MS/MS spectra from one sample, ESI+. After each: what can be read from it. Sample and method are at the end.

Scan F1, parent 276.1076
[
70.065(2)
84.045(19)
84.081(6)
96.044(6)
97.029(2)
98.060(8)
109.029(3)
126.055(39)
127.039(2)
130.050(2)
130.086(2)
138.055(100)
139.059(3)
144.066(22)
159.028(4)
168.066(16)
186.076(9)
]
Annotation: Composition C11H18NO7+; not identified further. Observed at 0.4 min.

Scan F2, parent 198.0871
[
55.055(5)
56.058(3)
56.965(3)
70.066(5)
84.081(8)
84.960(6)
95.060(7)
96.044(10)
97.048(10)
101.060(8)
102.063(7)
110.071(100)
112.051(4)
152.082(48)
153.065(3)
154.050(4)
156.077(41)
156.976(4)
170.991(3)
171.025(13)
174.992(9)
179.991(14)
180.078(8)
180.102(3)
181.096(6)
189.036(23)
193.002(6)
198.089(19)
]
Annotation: Formula C8H11N3O3, ion [M+H]+. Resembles N-Acetylhistidine (CC(=O)NC(Cc1c[nH]cn1)C(=O)O) but not peak for peak; possibly an isomer. Class: Organic acids and derivatives > Carboxylic acids and derivatives. Observed at 0.3 min.

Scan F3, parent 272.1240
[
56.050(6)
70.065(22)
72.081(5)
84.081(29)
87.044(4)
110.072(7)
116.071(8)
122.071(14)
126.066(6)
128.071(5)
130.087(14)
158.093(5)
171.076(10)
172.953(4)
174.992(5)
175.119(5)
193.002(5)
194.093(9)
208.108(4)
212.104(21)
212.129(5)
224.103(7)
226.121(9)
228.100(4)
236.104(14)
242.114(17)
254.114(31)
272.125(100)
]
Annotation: Composition C11H18N3O5+; not identified further. Observed at 0.3 min.

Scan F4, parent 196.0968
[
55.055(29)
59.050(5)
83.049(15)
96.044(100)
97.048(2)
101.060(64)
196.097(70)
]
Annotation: Composition C10H14NO3+; not identified further. Observed at 0.3 min.
Chance of each structure for C10H13NO3 [M+H]+: 5-(4-oxo-1-pyridinyl)pentanoic acid, O=C(O)CCCCn1ccc(=O)cc1 (0.14) | O=C([O-])CCCC[n+]1cccc(O)c1 (in silico) (0.03) | none of these (0.83)

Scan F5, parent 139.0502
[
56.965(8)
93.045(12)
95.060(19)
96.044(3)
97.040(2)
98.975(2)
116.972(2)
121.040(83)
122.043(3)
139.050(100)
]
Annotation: Level 2: Urocanic acid | C6H6N2O2 | [M+H]+ | O=C(O)C=Cc1c[nH]cn1. (Organoheterocyclic compounds > Azoles). Observed at 0.3 min.

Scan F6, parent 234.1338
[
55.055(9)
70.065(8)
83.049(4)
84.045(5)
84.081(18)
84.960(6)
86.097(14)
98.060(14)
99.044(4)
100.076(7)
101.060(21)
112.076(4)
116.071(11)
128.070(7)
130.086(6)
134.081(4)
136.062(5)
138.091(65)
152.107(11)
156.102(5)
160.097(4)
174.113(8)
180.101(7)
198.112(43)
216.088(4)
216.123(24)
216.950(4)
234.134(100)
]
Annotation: Ion C10H20NO5+, likely [M+H]+ of C10H19NO5; structure open. Observed at 0.3 min.

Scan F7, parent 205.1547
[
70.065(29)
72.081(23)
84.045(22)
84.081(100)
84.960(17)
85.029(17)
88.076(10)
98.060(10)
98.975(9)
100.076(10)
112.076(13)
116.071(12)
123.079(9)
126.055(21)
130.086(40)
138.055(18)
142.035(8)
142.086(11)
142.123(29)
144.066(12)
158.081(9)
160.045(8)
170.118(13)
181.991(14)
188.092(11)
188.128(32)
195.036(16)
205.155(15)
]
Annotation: Composition C9H21N2O3+; not identified further. Observed at 0.3 min.
Chance of each structure for C9H20N2O3 [M+H]+: 6-amino-2-(2-hydroxypropylamino)hexanoic acid, CC(O)CNC(CCCCN)C(=O)O (0.24) | CC(CO)NC(CCCCN)C(=O)O (0.15) | 2-amino-6-(1-hydroxypropan-2-ylamino)hexanoic acid, CC(CO)NCCCCC(N)C(=O)O (0.04) | CC(O)CNCCCCC(N)C(=O)O (in silico) (0.03) | none of these (0.54)

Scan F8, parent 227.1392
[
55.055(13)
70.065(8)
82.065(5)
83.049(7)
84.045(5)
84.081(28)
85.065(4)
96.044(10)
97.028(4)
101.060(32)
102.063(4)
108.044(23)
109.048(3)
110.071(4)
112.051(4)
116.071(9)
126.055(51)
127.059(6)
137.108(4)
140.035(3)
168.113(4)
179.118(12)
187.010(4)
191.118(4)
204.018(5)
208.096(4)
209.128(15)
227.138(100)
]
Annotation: Composition C11H19N2O3+; not identified further. Observed at 0.3 min.

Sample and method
Source: Rattus norvegicus
Acquired on: Q Exactive
Preparation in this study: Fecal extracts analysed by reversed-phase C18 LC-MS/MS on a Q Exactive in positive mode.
Treatment: control diet
Material: feces
Project: ONR Primary - Rat - fecal
Keywords: ONR, Stool, metabolomics, sleep, GNPS
Accession: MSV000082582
